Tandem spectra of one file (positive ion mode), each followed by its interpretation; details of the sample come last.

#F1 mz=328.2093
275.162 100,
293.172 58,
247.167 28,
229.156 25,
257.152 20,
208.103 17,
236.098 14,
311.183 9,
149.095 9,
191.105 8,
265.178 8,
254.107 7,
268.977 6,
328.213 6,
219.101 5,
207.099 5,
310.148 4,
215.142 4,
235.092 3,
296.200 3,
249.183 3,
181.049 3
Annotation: Ion C17H30NO5+, likely [M+NH4]+ of C17H26O5; structure open. Estimated probability 0.98. RT 540 s.
Fragment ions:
- 149.095: C10H13O+
- 215.142: C15H19O+
- 229.156: C16H21O+
- 247.167: C16H23O2+
- 257.152: C17H21O2+
- 265.178: C16H25O3+
- 275.162: C17H23O3+
- 293.172: C17H25O4+
- 311.183: C17H27O5+
- 328.213: C17H30NO5+ precursor
Ranked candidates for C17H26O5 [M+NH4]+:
- Cytosporin C, CCCCCC1=C(C=O)C2OC(C)(C)C(O)CC23OC3C1O, p=6%
- CCCCC12CCC3C(C)CCC4CC(=O)OC(O1)C43OO2, p=4%
- none of these, p=90%

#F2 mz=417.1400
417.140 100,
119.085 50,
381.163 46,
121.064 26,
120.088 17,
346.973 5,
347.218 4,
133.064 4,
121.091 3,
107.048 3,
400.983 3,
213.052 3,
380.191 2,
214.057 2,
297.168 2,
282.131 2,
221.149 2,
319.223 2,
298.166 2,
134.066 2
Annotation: Ion C21H27ClNaO5+, likely [M+Na]+ of C21H27ClO5; structure open. Estimated probability 0.92. RT 551 s.
Fragment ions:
- 107.048: C7H7O+
- 119.085: C9H11+
- 121.064: C8H9O+
- 133.064: C9H9O+
- 213.052: C13H9O3+
- 381.163: C21H26NaO5+
- 417.140: C21H27ClNaO5+ precursor
Ranked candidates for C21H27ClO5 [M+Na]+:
- CC(C)(c1ccc(OCC(O)CO)cc1)c1ccc(OCC(O)CCl)cc1, p=24%
- CC12C=CC(=O)C=C1CCC1C2C(O)CC2(C)C1CC(O)C2(O)C(=O)CCl, p=21%
- CC12C=CC(=O)C=C1C(Cl)CC1C2C(O)CC2(C)C1CCC2(O)C(=O)CO, p=20%
- Loteprednol, CC12C=CC(=O)C=C1CCC1C2C(O)CC2(C)C1CCC2(O)C(=O)OCCl, p=5%
- none of these, p=30%

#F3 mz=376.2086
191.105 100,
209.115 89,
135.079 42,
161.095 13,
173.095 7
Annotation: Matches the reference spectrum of Bisphenol A (2,3-dihydroxypropyl) glycidyl ether. Formula C21H26O5, ion [M+NH4]+, structure CC(C)(c1ccc(OCC(O)CO)cc1)c1ccc(OCC2CO2)cc1. RT 559 s.
Fragment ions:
- 135.079: C9H11O+
- 161.095: C11H13O+
- 173.095: C12H13O+
- 191.105: C12H15O2+
- 209.115: C12H17O3+

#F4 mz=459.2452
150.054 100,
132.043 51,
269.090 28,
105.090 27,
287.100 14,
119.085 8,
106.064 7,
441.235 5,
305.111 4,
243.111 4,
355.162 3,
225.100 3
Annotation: Ion C25H35N2O6+, likely [M+H]+ of C25H34N2O6; structure open. Estimated probability 0.97. RT 560 s.
Fragment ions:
- 105.090: C5H13O2+
- 106.064: C7H8N+
- 119.085: C9H11+
- 132.043: C8H6NO+
- 150.054: C8H8NO2+
- 243.111: C14H15N2O2+
- 269.090: C15H13N2O3+
- 287.100: C15H15N2O4+
- 305.111: C15H17N2O5+
- 441.235: C25H33N2O5+
Ranked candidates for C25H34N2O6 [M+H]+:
- CC(C)(CO)COC(=O)Nc1ccc(Cc2ccc(NC(=O)OCC(C)(C)CO)cc2)cc1 (in silico), p=9%
- O=C(Nc1ccc(Cc2ccc(NC(=O)OCCCCCO)cc2)cc1)OCCCCCO (in silico), p=3%
- none of these, p=88%

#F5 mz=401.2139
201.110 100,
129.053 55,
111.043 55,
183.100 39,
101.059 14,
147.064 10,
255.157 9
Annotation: The ion is C20H33O8+. Estimated probability 1.00. RT 571 s.
Fragment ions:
- 101.059: C5H9O2+
- 111.043: C6H7O2+
- 129.053: C6H9O3+
- 147.064: C6H11O4+
- 183.100: C10H15O3+
- 201.110: C10H17O4+
- 255.157: C14H23O4+

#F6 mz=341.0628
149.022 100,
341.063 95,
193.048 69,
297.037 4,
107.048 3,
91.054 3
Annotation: The ion is C18H13O7+. Likely class: Carboxylic acids and derivatives. Estimated probability 0.99. RT 614 s.
Fragment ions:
- 149.022: C8H5O3+
- 193.048: C10H9O4+
- 341.063: C18H13O7+ precursor

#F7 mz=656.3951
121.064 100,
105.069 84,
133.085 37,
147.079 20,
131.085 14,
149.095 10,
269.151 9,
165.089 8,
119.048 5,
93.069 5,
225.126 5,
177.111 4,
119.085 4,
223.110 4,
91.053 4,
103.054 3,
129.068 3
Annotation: Ion C34H58NO11+, likely [M+NH4]+ of C34H54O11; structure open. Estimated probability 0.93. RT 620 s.
Fragment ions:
- 93.069: C7H9+
- 105.069: C8H9+
- 119.048: C8H7O+
- 119.085: C9H11+
- 121.064: C8H9O+
- 131.085: C10H11+
- 133.085: C6H13O3+
- 147.079: C10H11O+
- 149.095: C10H13O+
- 165.089: C10H13O2+
- 177.111: C8H17O4+
- 225.126: C16H17O+
- 269.151: C18H21O2+
Ranked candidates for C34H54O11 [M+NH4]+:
- CC(c1ccccc1)c1ccc(OCCOCCOCCOCCOCCOCCOCCOCCOCCOCCO)cc1 (in silico), p=8%
- CC(c1ccccc1)c1ccccc1OCCOCCOCCOCCOCCOCCOCCOCCOCCOCCO (in silico), p=3%
- none of these, p=89%

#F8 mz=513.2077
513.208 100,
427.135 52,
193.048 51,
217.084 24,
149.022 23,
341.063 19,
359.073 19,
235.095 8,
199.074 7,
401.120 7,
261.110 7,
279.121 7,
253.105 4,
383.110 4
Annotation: Ion formula probably C28H33O9+. Estimated probability 0.56. RT 621 s.
Fragment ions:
- 149.022: C8H5O3+
- 193.048: C10H9O4+
- 199.074: C13H11O2+
- 217.084: C13H13O3+
- 235.095: C13H15O4+
- 253.105: C13H17O5+
- 261.110: C15H17O4+
- 279.121: C15H19O5+
- 341.063: C18H13O7+
- 359.073: C18H15O8+
- 383.110: C21H19O7+
- 401.120: C21H21O8+
- 427.135: C23H23O8+
- 513.208: C28H33O9+ precursor

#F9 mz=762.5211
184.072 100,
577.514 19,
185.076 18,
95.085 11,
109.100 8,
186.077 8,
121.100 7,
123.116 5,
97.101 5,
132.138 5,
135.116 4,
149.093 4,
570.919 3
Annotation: Ion C40H77NO10P+, likely [M+H]+ of C40H76NO10P; structure open. Likely class: Glycerophospholipids. Estimated probability 0.97. RT 626 s.
Fragment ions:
- 95.085: C7H11+
- 97.101: C7H13+
- 109.100: C8H13+
- 121.100: C9H13+
- 123.116: C9H15+
- 132.138: C7H18NO+
- 135.116: C10H15+
- 184.072: C5H15NO4P+
- 577.514: C37H69O4+

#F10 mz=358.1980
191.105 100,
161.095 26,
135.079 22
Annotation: The ion is C21H28NO4+. Estimated probability 1.00. RT 646 s.
Fragment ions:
- 135.079: C9H11O+
- 161.095: C11H13O+
- 191.105: C12H15O2+

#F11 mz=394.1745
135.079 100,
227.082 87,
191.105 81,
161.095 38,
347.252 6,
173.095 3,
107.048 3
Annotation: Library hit: Bisphenol A (3-chloro-2-hydroxypropyl) glycidyl ether; C21H25ClO4; [M+NH4]+; CC(C)(c1ccc(OCC(O)CCl)cc1)c1ccc(OCC2CO2)cc1. Regioisomers cannot be ruled out by MS2. RT 653 s.
Fragment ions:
- 135.079: C9H11O+
- 161.095: C11H13O+
- 173.095: C12H13O+
- 191.105: C12H15O2+
- 227.082: C12H16ClO2+

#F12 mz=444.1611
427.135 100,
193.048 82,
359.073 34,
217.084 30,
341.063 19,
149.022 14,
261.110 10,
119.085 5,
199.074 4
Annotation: Ion C23H26NO8+, likely [M+NH4]+ of C23H22O8; structure open. Estimated probability 0.99. RT 667 s.
Fragment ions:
- 119.085: C9H11+
- 149.022: C8H5O3+
- 193.048: C10H9O4+
- 217.084: C13H13O3+
- 261.110: C15H17O4+
- 341.063: C18H13O7+
- 359.073: C18H15O8+
- 427.135: C23H23O8+
Ranked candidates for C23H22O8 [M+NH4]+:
- O=C1OCCCCCOC(=O)c2ccc(cc2)C(=O)OCCOC(=O)c2ccc1cc2 (in silico), p=10%
- CC1(C)COC(=O)c2ccc(cc2)C(=O)OCCOC(=O)c2ccc(cc2)C(=O)OC1 (in silico), p=7%
- none of these, p=83%

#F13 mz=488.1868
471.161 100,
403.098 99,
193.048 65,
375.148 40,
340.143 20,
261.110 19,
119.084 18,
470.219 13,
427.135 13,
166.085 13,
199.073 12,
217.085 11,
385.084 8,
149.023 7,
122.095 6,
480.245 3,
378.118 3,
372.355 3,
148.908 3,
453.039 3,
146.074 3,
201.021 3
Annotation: Formula only (level 4): C25H26O9, [M+NH4]+. RT 673 s.
Fragment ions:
- 119.084: C9H11+
- 149.023: C8H5O3+
- 166.085: C9H12NO2+
- 193.048: C10H9O4+
- 199.073: C13H11O2+
- 217.085: C13H13O3+
- 261.110: C15H17O4+
- 340.143: C24H20O2+•
- 403.098: C20H19O9+
- 427.135: C23H23O8+
- 471.161: C25H27O9+

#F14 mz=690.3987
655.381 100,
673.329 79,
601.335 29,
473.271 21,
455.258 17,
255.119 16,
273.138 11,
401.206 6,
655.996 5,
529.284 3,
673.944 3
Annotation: No confident match or formula. RT 698 s.

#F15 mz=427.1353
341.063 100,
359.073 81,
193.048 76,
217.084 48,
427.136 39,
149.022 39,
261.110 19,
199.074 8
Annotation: Ion formula probably C23H23O8+. Estimated probability 0.82. RT 727 s.
Fragment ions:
- 149.022: C8H5O3+
- 193.048: C10H9O4+
- 199.074: C13H11O2+
- 217.084: C13H13O3+
- 261.110: C15H17O4+
- 341.063: C18H13O7+
- 359.073: C18H15O8+
- 427.136: C23H23O8+ precursor

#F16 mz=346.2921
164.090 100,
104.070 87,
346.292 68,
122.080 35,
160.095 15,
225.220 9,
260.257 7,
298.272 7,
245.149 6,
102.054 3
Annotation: The ion is C19H40NO4+. Estimated probability 0.94. RT 796 s.
Fragment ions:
- 104.070: C4H10NO2+
- 122.080: C4H12NO3+
- 160.095: C7H14NO3+
- 164.090: C6H14NO4+
- 225.220: C15H29O+
- 260.257: C15H34NO2+
- 298.272: C18H36NO2+
- 346.292: C19H40NO4+ precursor

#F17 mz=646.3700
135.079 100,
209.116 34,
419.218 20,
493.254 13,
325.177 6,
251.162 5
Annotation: Ion C39H52NO7+, likely [M+NH4]+ of C39H48O7; structure open. Estimated probability 0.95. RT 845 s.
Fragment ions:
- 135.079: C9H11O+
- 209.116: C12H17O3+
- 251.162: C15H23O3+
- 325.177: C21H25O3+
- 419.218: C27H31O4+
- 493.254: C30H37O6+
Ranked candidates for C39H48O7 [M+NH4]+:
- CC(C)OCC(O)COc1ccc(C(C)(C)c2ccc(OCC(O)COc3ccc(C(C)(C)c4ccc(O)cc4)cc3)cc2)cc1 (in silico), p=14%
- CC(C)Oc1ccc(C(C)(C)c2ccc(OCC(O)COc3ccc(C(C)(C)c4ccc(OCC(O)CO)cc4)cc3)cc2)cc1 (in silico), p=4%
- none of these, p=82%

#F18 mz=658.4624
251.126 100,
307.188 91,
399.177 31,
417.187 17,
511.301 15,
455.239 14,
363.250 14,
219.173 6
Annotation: Ion C39H64NO7+, likely [M+NH4]+ of C39H60O7; structure open. Estimated probability 0.92. RT 1304 s.
Fragment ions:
- 219.173: C15H23O+
- 251.126: C14H19O4+
- 307.188: C18H27O4+
- 363.250: C22H35O4+
- 417.187: C23H29O7+
Ranked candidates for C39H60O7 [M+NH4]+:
- CC(CO)(COC(=O)CCc1cc(C(C)(C)C)c(O)c(C(C)(C)C)c1)COC(=O)CCc1cc(C(C)(C)C)c(O)c(C(C)(C)C)c1 (in silico), p=16%
- none of these, p=84%

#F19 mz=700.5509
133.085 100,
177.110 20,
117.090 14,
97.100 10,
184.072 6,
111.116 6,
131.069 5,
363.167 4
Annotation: Ion C36H78NO11+, likely [M+NH4]+ of C36H74O11; structure open. Likely class: Organooxygen compounds. Estimated probability 0.99. RT 1369 s.
Fragment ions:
- 97.100: C7H13+
- 111.116: C8H15+
- 117.090: C6H13O2+
- 131.069: C6H11O3+
- 133.085: C6H13O3+
- 177.110: C8H17O4+
Ranked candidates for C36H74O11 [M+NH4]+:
- CCCCCCCCCCCCCCCCOCCOCCOCCOCCOCCOCCOCCOCCOCCOCCO, p=50%
- none of these, p=50%

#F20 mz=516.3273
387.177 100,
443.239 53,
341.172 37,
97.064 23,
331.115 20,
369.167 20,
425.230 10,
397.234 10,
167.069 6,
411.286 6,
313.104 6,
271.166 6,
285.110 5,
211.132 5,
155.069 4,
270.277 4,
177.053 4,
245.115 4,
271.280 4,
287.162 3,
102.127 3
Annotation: The ion is C30H46NO6+. Estimated probability 0.92. RT 1395 s.
Fragment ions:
- 97.064: C6H9O+
- 155.069: C8H11O3+
- 167.069: C9H11O3+
- 177.053: C10H9O3+
- 211.132: C12H19O3+
- 270.277: C17H36NO+
- 271.166: C18H23O2+
- 285.110: C17H17O4+
- 331.115: C18H19O6+
- 341.172: C21H25O4+
- 387.177: C22H27O6+
- 397.234: C25H33O4+
- 411.286: C27H39O3+
- 443.239: C26H35O6+

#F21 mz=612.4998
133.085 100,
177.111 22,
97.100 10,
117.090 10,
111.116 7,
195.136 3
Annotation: Ion C32H70NO9+, likely [M+NH4]+ of C32H66O9; structure open. Likely class: Organooxygen compounds. Estimated probability 0.95. RT 1417 s.
Fragment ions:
- 97.100: C7H13+
- 111.116: C8H15+
- 117.090: C6H13O2+
Ranked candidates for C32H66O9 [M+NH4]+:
- CCCCCCCCCCCCCCCCOCCOCCOCCOCCOCCOCCOCCOCCO, p=50%
- none of these, p=50%

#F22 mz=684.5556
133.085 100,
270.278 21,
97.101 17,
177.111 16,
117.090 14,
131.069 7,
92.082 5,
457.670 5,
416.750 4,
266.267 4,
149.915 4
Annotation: The ion is C36H78NO10+. Likely class: Organooxygen compounds. Estimated probability 0.98. RT 1595 s.
Fragment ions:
- 97.101: C7H13+
- 117.090: C6H13O2+
- 131.069: C6H11O3+
- 270.278: C17H36NO+

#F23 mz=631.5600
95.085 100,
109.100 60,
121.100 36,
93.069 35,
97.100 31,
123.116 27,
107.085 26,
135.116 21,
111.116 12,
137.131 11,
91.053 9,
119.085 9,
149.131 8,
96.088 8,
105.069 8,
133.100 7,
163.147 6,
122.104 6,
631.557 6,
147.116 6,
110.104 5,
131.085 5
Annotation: Formula only (level 4): ion C41H75O4+; adduct uncertain. RT 1724 s.
Fragment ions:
- 91.053: C7H7+
- 93.069: C7H9+
- 95.085: C7H11+
- 97.100: C7H13+
- 105.069: C8H9+
- 107.085: C8H11+
- 109.100: C8H13+
- 111.116: C8H15+
- 119.085: C9H11+
- 121.100: C9H13+
- 123.116: C9H15+
- 131.085: C10H11+
- 133.100: C10H13+
- 135.116: C10H15+
- 137.131: C10H17+
- 147.116: C11H15+
- 149.131: C11H17+
- 163.147: C12H19+
- 631.557: C41H75O4+ precursor

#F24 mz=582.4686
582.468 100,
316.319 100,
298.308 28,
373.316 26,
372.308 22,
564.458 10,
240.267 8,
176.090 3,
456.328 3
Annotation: Best formula C34H63NO6 as [M+H]+; not identified further. RT 1784 s.
Fragment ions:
- 240.267: C16H34N+
- 298.308: C19H40NO+
- 316.319: C19H42NO2+
- 372.308: C21H42NO4+
- 564.458: C34H62NO5+
- 582.468: C34H64NO6+ precursor

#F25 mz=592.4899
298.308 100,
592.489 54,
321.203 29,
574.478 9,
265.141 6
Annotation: Precursor ion composition C36H66NO5+; no structure assigned. RT 1816 s.
Fragment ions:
- 265.141: C15H21O4+
- 298.308: C19H40NO+
- 321.203: C19H29O4+
- 574.478: C36H64NO4+
- 592.489: C36H66NO5+ precursor

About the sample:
Organism: Homo sapiens
Instrument: LTQ Orbitrap Velos
Study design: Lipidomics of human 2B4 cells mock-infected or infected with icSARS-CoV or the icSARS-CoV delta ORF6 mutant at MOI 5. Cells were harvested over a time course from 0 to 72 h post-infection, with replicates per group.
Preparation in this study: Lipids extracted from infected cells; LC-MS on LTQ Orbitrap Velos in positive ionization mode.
Time: 36 h post-infection
Material: cells
Method: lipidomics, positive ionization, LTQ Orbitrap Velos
Dose: MOI 5
Strain: 2B4
Treatment: icSARS-CoV infection
Dataset: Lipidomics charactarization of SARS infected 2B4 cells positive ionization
